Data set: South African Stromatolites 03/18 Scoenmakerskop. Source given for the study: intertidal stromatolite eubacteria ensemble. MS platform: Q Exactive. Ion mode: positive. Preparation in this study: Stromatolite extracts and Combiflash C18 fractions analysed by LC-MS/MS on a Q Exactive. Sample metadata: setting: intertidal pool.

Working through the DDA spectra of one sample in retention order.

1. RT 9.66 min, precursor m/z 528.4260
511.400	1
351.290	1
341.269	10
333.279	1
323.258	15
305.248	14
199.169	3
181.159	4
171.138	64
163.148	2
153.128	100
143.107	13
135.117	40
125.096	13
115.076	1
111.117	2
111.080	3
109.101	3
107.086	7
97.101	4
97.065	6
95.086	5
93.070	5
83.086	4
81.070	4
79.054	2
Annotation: Fragments: 323.258 C20H35O3+, 171.138 C10H19O2+, 153.128 C10H17O+, 143.107 C8H15O2+, 135.117 C10H15+, 125.096 C8H13O+. Formula C30H54O6 ([M+NH4]+), rings plus double bonds: 4. No structure assigned.

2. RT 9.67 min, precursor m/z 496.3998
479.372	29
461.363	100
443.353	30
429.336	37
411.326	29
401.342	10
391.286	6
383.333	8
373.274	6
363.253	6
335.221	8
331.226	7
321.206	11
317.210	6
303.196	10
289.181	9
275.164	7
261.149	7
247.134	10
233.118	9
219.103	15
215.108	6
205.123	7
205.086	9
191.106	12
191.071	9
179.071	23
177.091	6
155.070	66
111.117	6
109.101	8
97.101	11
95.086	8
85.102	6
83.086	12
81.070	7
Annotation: Fragments: 461.363 C29H49O4+, 155.070 C8H11O3+. Ion C29H54NO5+, likely [M+NH4]+ of C29H50O5; structure open. Estimated probability 0.99.

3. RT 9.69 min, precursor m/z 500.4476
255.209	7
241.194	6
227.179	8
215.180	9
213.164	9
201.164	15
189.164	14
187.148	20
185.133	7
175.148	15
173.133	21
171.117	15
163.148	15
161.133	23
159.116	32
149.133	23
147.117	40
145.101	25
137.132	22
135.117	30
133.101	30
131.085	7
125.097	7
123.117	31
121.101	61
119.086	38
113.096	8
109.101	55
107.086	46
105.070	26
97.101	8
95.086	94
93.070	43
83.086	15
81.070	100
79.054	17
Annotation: Main product ions: 121.101 C9H13+, 95.086 C7H11+, 81.070 C6H9+. Ion C33H58NO2+, likely [M+NH4]+ of C33H54O2; structure open. Likely class: Prenol lipids. Estimated probability 0.94.

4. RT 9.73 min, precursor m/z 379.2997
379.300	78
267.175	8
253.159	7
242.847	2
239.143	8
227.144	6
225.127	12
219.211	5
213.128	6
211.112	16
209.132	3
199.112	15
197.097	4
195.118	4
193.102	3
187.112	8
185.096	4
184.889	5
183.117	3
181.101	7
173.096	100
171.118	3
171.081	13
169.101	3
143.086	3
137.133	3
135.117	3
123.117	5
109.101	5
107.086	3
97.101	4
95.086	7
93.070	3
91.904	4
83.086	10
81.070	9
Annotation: Fragment formulas: 225.127 C16H17O+, 211.112 C15H15O+, 199.112 C14H15O+, 173.096 C12H13O+, 171.081 C12H11O+, 83.086 C6H11+. Composition C27H39O+; not identified further. Likely class: Steroids and steroid derivatives. Estimated probability 0.99.

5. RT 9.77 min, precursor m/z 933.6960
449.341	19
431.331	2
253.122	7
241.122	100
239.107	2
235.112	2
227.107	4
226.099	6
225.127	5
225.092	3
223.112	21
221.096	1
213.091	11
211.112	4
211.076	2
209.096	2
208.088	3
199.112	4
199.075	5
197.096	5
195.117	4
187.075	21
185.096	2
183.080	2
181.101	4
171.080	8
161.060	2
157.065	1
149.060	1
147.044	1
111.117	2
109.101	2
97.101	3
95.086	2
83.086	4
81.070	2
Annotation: Main product ions: 241.122 C16H17O2+, 223.112 C16H15O+, 187.075 C12H11O2+. Composition C62H93O6+; not identified further. Likely class: Prenol lipids. Estimated probability 0.92.
Candidates for C31H46O3 [2M+H]+, with the chance of each: Phytonadione epoxide, (E,2S,3R)-, CC(=CCC12OC1(C)C(=O)c1ccccc1C2=O)CCCC(C)CCCC(C)CCCC(C)C 23% | CC(=CCC1=C(C)C(=O)c2ccccc2C1=O)CC(O)CC(C)CCCC(C)CCCC(C)C 19% | something else 58%
